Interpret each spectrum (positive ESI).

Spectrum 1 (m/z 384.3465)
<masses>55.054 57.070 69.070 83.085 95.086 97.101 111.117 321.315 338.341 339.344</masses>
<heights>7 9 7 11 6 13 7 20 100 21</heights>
<annotation>"C4H7+" "C4H9+" "C5H9+" "C6H11+" "C7H11+" "C7H13+" "C8H15+" "C22H41O+ (CH5NO2 lost)" "C22H44NO+ (CH2O2 lost)" ""</annotation>
-> Likely formula C23H45NO3 ([M+H]+, ion C23H46NO3+). Likely class: Fatty Acyls. (p = 0.94). RT = 11.0 min

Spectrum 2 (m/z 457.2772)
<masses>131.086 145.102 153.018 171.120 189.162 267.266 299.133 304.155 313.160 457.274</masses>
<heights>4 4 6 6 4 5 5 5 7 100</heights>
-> No confident match or formula. RT = 11.4 min

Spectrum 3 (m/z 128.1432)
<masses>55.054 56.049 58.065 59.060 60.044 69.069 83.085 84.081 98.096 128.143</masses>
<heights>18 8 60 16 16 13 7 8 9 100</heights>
<annotation>"C4H7+ (C4H11N lost)" "C3H6N+ (C5H12 lost)" "C3H8N+ (C5H10 lost)" "" "" "" "C6H11+ (C2H7N lost)" "C5H10N+ (C3H8 lost)" "C6H12N+ (C2H6 lost)" "precursor"</annotation>
-> Likely formula C8H17N ([M+H]+, ion C8H18N+). (p = 0.94). RT = 13.7 min

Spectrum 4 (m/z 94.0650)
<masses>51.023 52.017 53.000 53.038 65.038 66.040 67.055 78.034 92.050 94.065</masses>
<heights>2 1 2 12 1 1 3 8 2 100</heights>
<annotation>"C4H3+ (C2H5N lost)" "" "" "C4H5+ (C2H3N lost)" "C5H5+ (CH3N lost)" "" "C5H7+ (HCN lost)" "C5H4N+ (CH4 lost)" "" "precursor"</annotation>
-> Composition C6H8N+; not identified further. (p = 1.00). RT = 12.7 min

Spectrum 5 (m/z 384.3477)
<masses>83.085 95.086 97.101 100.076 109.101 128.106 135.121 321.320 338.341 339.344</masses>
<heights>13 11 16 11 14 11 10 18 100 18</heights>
<annotation>"C6H11+" "C7H11+" "C7H13+" "C5H10NO+" "C8H13+" "C7H14NO+" "" "" "C22H44NO+ (CH2O2 lost)" ""</annotation>
-> Likely formula C23H45NO3 ([M+H]+, ion C23H46NO3+). (p = 0.97). RT = 11.4 min

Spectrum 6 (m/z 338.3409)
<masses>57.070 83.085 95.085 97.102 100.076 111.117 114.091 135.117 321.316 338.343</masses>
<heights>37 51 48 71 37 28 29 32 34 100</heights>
<annotation>"C4H9+" "C6H11+" "C7H11+" "C7H13+" "C5H10NO+" "C8H15+" "C6H12NO+" "C10H15+" "C22H41O+ (NH3 lost)" "precursor"</annotation>
-> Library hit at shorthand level: FA 22:1 amide | C22H43NO | [M+H]+. Double-bond position and branching are not determined. May be an in-source fragment of scan 1. RT = 11.0 min

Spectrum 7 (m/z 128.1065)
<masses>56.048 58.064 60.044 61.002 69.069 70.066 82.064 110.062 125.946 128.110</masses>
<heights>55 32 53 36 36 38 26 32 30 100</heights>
<annotation>"C3H6N+ (C4H8O lost)" "C3H8N+ (C4H6O lost)" "C2H6NO+ (C5H8 lost)" "" "" "C4H8N+ (C3H6O lost)" "" "" "" ""</annotation>
-> Composition C7H14NO+; not identified further. (p = 0.95). RT = 11.7 min

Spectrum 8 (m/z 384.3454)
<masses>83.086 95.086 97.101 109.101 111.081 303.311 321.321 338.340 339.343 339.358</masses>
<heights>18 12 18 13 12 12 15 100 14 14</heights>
<annotation>"C6H11+" "C7H11+" "C7H13+" "C8H13+" "C7H11O+" "" "" "C22H44NO+ (CH2O2 lost)" "" ""</annotation>
-> Likely formula C23H45NO3 ([M+H]+, ion C23H46NO3+). (p = 0.90). RT = 11.6 min.
Structure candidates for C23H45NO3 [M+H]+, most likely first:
  0.14 23-amino-23-oxotricosanoic acid, NC(=O)CCCCCCCCCCCCCCCCCCCCCC(=O)O
  0.86 not listed

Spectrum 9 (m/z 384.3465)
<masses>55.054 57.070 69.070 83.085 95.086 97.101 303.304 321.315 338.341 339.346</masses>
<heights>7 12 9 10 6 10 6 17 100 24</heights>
<annotation>"C4H7+" "C4H9+" "C5H9+" "C6H11+" "C7H11+" "C7H13+" "C22H39+ (CH7NO3 lost)" "C22H41O+ (CH5NO2 lost)" "C22H44NO+ (CH2O2 lost)" ""</annotation>
-> Likely formula C23H45NO3 ([M+H]+, ion C23H46NO3+). Likely class: Fatty Acyls. (p = 0.94). RT = 11.0 min

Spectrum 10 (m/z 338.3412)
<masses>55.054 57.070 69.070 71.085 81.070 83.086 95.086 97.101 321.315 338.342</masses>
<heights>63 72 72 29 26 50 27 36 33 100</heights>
<annotation>"C4H7+" "C4H9+" "C5H9+" "C5H11+" "C6H9+" "C6H11+" "C7H11+" "C7H13+" "C22H41O+ (NH3 lost)" "precursor"</annotation>
-> Composition C22H44NO+; not identified further. (p = 1.00). RT = 11.5 min

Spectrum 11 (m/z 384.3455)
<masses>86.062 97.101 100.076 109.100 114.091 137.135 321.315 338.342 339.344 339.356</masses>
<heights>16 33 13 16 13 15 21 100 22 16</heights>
<annotation>"" "C7H13+" "C5H10NO+" "C8H13+" "C6H12NO+" "" "C22H41O+ (CH5NO2 lost)" "C22H44NO+ (CH2O2 lost)" "" ""</annotation>
-> Composition C23H46NO3+; not identified further. (p = 0.99). RT = 11.9 min

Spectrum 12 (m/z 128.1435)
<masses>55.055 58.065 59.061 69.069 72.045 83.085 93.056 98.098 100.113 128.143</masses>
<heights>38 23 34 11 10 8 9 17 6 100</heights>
<annotation>"C4H7+ (C4H11N lost)" "C3H8N+ (C5H10 lost)" "" "C5H9+ (C3H9N lost)" "" "C6H11+ (C2H7N lost)" "" "" "C6H14N+ (C2H4 lost)" "precursor"</annotation>
-> Likely formula C8H17N ([M+H]+, ion C8H18N+). (p = 0.91). RT = 13.5 min

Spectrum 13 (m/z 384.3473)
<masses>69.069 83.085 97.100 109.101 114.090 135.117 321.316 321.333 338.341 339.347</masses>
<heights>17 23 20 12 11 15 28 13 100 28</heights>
<annotation>"C5H9+" "C6H11+" "C7H13+" "C8H13+" "" "C10H15+" "C22H41O+ (CH5NO2 lost)" "" "C22H44NO+ (CH2O2 lost)" ""</annotation>
-> Composition C23H46NO3+; not identified further. (p = 0.98). RT = 11.8 min

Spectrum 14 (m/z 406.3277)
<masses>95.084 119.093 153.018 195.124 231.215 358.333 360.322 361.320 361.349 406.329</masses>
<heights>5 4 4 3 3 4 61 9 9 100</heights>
<annotation>"" "" "" "" "" "C21H44NO3+ (C2HNa lost)" "C22H43NNaO+ (CH2O2 lost)" "" "" "precursor"</annotation>
-> Likely formula C23H45NO3 ([M+Na]+, ion C23H45NNaO3+). Another ion of the same compound would help confirm this. (p = 0.92). RT = 11.2 min

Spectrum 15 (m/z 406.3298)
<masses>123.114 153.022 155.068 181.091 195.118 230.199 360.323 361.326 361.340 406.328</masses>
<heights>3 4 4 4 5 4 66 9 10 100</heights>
<annotation>"" "" "C6H12NaO3+" "" "" "" "C22H43NNaO+ (CH2O2 lost)" "" "" "precursor"</annotation>
-> Likely formula C23H45NO3 ([M+Na]+, ion C23H45NNaO3+). Another ion of the same compound would help confirm this. (p = 0.91). RT = 11.2 min

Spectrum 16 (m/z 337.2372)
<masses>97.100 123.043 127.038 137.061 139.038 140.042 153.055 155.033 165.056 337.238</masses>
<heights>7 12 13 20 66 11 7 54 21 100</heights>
<annotation>"C7H13+" "C7H7O2+" "C6H7O3+" "" "C7H7O3+" "" "C8H9O3+" "C7H7O4+" "" "precursor"</annotation>
-> Likely formula C20H32O4 ([M+H]+, ion C20H33O4+). (p = 0.94). RT = 10.7 min.
Structure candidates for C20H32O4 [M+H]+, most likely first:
  0.46 1-[2,4,6-trihydroxyphenyl]-1-tetradecanone, CCCCCCCCCCCCCC(=O)c1c(O)cc(O)cc1O
  0.06 1-(2,3,4-trihydroxyphenyl)tetradecan-1-one, CCCCCCCCCCCCCC(=O)c1ccc(O)c(O)c1O
  0.48 not listed

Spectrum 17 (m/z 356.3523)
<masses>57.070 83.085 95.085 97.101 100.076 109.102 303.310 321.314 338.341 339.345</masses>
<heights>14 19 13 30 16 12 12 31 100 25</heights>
<annotation>"C4H9+" "C6H11+" "C7H11+" "C7H13+" "C5H10NO+" "C8H13+" "" "C22H41O+ (H2O + NH3 lost)" "C22H44NO+ (H2O lost)" ""</annotation>
-> Likely formula C22H45NO2 ([M+H]+, ion C22H46NO2+). (p = 0.88). RT = 10.5 min

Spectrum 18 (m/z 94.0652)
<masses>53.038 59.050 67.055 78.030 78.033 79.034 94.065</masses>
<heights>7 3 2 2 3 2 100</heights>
<annotation>"C4H5+ (C2H3N lost)" "" "C5H7+ (HCN lost)" "" "C5H4N+ (CH4 lost)" "" "precursor"</annotation>
-> Composition C6H8N+; not identified further. (p = 0.96). RT = 13.9 min

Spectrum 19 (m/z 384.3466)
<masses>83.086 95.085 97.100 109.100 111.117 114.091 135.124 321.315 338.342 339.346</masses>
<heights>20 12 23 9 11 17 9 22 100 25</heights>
<annotation>"C6H11+" "C7H11+" "" "C8H13+" "C8H15+" "C6H12NO+" "" "C22H41O+ (CH5NO2 lost)" "C22H44NO+ (CH2O2 lost)" ""</annotation>
-> Likely formula C23H45NO3 ([M+H]+, ion C23H46NO3+). (p = 0.97). RT = 11.2 min

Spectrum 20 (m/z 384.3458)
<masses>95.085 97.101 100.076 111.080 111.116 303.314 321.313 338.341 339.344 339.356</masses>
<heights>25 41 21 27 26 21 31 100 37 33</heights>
<annotation>"C7H11+" "C7H13+" "C5H10NO+" "C7H11O+" "C8H15+" "" "C22H41O+ (CH5NO2 lost)" "C22H44NO+ (CH2O2 lost)" "" ""</annotation>
-> Composition C23H46NO3+; not identified further. (p = 0.99). RT = 11.8 min

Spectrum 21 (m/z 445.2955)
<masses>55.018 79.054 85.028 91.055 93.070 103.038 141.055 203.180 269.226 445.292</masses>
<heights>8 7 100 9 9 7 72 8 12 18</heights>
<annotation>"C3H3O+" "C6H7+" "C4H5O2+" "C7H7+" "C7H9+" "C4H7O3+" "C7H9O3+" "C15H23+" "C20H29+" "precursor"</annotation>
-> Composition C27H41O5+; not identified further. (p = 0.98). RT = 10.5 min

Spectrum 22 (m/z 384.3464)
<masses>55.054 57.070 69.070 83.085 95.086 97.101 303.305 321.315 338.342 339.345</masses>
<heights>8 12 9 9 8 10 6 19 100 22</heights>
<annotation>"C4H7+" "C4H9+" "C5H9+" "C6H11+" "C7H11+" "C7H13+" "C22H39+ (CH7NO3 lost)" "C22H41O+ (CH5NO2 lost)" "C22H44NO+ (CH2O2 lost)" ""</annotation>
-> Likely formula C23H45NO3 ([M+H]+, ion C23H46NO3+). (p = 0.95). RT = 11.0 min

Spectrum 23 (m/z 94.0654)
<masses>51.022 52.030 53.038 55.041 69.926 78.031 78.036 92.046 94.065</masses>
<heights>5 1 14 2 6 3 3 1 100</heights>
<annotation>"C4H3+ (C2H5N lost)" "" "C4H5+ (C2H3N lost)" "" "" "" "" "" "precursor"</annotation>
-> Composition C6H8N+; not identified further. (p = 1.00). RT = 13.8 min

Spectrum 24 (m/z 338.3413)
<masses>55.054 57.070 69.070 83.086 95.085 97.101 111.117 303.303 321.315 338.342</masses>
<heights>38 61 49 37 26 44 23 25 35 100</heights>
<annotation>"C4H7+" "C4H9+" "C5H9+" "C6H11+" "C7H11+" "C7H13+" "C8H15+" "C22H39+ (H2O + NH3 lost)" "C22H41O+ (NH3 lost)" "precursor"</annotation>
-> Composition C22H44NO+; not identified further. (p = 1.00). RT = 11.4 min

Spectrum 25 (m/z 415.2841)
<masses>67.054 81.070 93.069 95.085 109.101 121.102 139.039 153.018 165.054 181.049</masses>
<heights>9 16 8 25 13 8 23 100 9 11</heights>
<annotation>"C5H7+" "C6H9+" "C7H9+" "C7H11+" "C8H13+" "C9H13+" "C7H7O3+" "C7H5O4+" "C9H9O3+" "C9H9O4+"</annotation>
-> Best ion formula, uncertain: C26H39O4+. (p = 0.78). RT = 11.1 min

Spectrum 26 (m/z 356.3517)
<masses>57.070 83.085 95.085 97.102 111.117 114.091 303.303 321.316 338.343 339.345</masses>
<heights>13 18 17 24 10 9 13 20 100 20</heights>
<annotation>"C4H9+" "C6H11+" "C7H11+" "C7H13+" "C8H15+" "C6H12NO+" "C22H39+ (2 H2O + NH3 lost)" "C22H41O+ (H2O + NH3 lost)" "C22H44NO+ (H2O lost)" ""</annotation>
-> Composition C22H46NO2+; not identified further. (p = 1.00). RT = 10.5 min

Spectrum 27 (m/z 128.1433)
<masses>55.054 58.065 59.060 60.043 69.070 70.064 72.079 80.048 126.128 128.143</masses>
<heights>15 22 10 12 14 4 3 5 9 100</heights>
<annotation>"C4H7+ (C4H11N lost)" "C3H8N+ (C5H10 lost)" "" "" "C5H9+ (C3H9N lost)" "" "" "" "" "precursor"</annotation>
-> Likely formula C8H17N ([M+H]+, ion C8H18N+). (p = 0.94). RT = 12.7 min

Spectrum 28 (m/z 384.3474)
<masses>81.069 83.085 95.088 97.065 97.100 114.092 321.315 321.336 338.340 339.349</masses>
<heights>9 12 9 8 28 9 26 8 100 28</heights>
<annotation>"" "C6H11+" "" "C6H9O+" "C7H13+" "C6H12NO+" "C22H41O+ (CH5NO2 lost)" "" "C22H44NO+ (CH2O2 lost)" ""</annotation>
-> Likely formula C23H45NO3 ([M+H]+, ion C23H46NO3+). (p = 0.97). RT = 11.2 min

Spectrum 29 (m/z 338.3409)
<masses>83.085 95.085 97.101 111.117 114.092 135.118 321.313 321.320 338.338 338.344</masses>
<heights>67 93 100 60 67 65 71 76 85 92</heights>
<annotation>"C6H11+" "C7H11+" "C7H13+" "C8H15+" "C6H12NO+" "" "" "" "precursor" "precursor"</annotation>
-> Likely formula C22H43NO ([M+H]+, ion C22H44NO+). (p = 0.94). RT = 11.7 min

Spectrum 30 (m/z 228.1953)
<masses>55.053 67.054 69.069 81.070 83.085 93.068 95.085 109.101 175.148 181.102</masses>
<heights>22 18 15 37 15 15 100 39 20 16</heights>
<annotation>"C4H7+" "C5H7+" "C5H9+" "C6H9+" "C6H11+" "" "C7H11+" "C8H13+" "C13H19+ (2 H2O + NH3 lost)" ""</annotation>
-> Composition C13H26NO2+; not identified further. (p = 0.99). RT = 12.2 min.
Structure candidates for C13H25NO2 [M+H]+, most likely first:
  0.14 1-(heptan-2-ylamino)cyclopentane-1-carboxylic acid, CCCCCC(C)NC1(C(=O)O)CCCC1
  0.86 not listed

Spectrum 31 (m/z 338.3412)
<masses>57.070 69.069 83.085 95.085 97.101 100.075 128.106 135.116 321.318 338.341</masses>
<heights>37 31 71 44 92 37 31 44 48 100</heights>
<annotation>"C4H9+" "C5H9+" "C6H11+" "C7H11+" "C7H13+" "C5H10NO+" "C7H14NO+" "C10H15+" "" "precursor"</annotation>
-> Composition C22H44NO+; not identified further. (p = 1.00). RT = 11.0 min

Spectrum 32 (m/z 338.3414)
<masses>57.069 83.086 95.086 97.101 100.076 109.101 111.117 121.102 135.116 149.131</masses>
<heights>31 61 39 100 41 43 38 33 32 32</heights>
<annotation>"C4H9+" "C6H11+" "C7H11+" "C7H13+" "C5H10NO+" "C8H13+" "C8H15+" "C9H13+" "C10H15+" ""</annotation>
-> FA 22:1 amide, C22H43NO, [M+H]+ (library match). Double-bond position and branching are not determined. May be an in-source fragment of scan 26. RT = 10.5 min

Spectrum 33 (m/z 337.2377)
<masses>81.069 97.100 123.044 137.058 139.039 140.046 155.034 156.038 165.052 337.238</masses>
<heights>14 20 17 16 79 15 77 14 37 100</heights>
<annotation>"C6H9+" "C7H13+" "C7H7O2+" "" "C7H7O3+" "C7H8O3+•" "C7H7O4+" "" "" "precursor"</annotation>
-> Likely formula C20H32O4 ([M+H]+, ion C20H33O4+). Likely class: Organooxygen compounds. (p = 0.91). RT = 10.8 min.
Structure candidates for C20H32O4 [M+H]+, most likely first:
  0.46 1-[2,4,6-trihydroxyphenyl]-1-tetradecanone, CCCCCCCCCCCCCC(=O)c1c(O)cc(O)cc1O
  0.06 1-(2,3,4-trihydroxyphenyl)tetradecan-1-one, CCCCCCCCCCCCCC(=O)c1ccc(O)c(O)c1O
  0.48 not listed

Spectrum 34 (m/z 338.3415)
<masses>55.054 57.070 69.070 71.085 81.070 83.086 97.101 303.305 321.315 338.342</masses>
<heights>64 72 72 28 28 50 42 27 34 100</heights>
<annotation>"C4H7+" "C4H9+" "C5H9+" "C5H11+" "C6H9+" "C6H11+" "C7H13+" "C22H39+ (H2O + NH3 lost)" "C22H41O+ (NH3 lost)" "precursor"</annotation>
-> Composition C22H44NO+; not identified further. (p = 1.00). RT = 11.5 min

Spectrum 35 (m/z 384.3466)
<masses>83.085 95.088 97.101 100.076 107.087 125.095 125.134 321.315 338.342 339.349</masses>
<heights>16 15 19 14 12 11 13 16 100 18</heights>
<annotation>"C6H11+" "" "C7H13+" "C5H10NO+" "" "" "" "C22H41O+ (CH5NO2 lost)" "C22H44NO+ (CH2O2 lost)" ""</annotation>
-> Composition C23H46NO3+; not identified further. (p = 0.99). RT = 12.1 min

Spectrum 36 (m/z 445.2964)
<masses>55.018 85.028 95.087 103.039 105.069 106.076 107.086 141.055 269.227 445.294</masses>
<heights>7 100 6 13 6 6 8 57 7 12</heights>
<annotation>"C3H3O+" "C4H5O2+" "" "C4H7O3+" "C8H9+" "" "C8H11+" "C7H9O3+" "C20H29+" "precursor"</annotation>
-> Composition C27H41O5+; not identified further. (p = 0.98). RT = 10.5 min

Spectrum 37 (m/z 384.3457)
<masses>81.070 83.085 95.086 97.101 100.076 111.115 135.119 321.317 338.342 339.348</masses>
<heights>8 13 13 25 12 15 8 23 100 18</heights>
<annotation>"C6H9+" "C6H11+" "C7H11+" "C7H13+" "C5H10NO+" "" "" "" "C22H44NO+ (CH2O2 lost)" ""</annotation>
-> Likely formula C23H45NO3 ([M+H]+, ion C23H46NO3+). (p = 0.98). RT = 11.2 min

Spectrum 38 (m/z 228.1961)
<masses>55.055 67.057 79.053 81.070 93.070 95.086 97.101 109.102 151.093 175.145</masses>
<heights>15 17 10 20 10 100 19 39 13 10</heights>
<annotation>"C4H7+" "" "C6H7+" "C6H9+" "C7H9+" "C7H11+" "C7H13+" "C8H13+" "" ""</annotation>
-> Composition C13H26NO2+; not identified further. (p = 0.96). RT = 12.2 min

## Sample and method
Source: Dictyotales
Acquired on: UHPLC-ESI-MS qTof
Preparation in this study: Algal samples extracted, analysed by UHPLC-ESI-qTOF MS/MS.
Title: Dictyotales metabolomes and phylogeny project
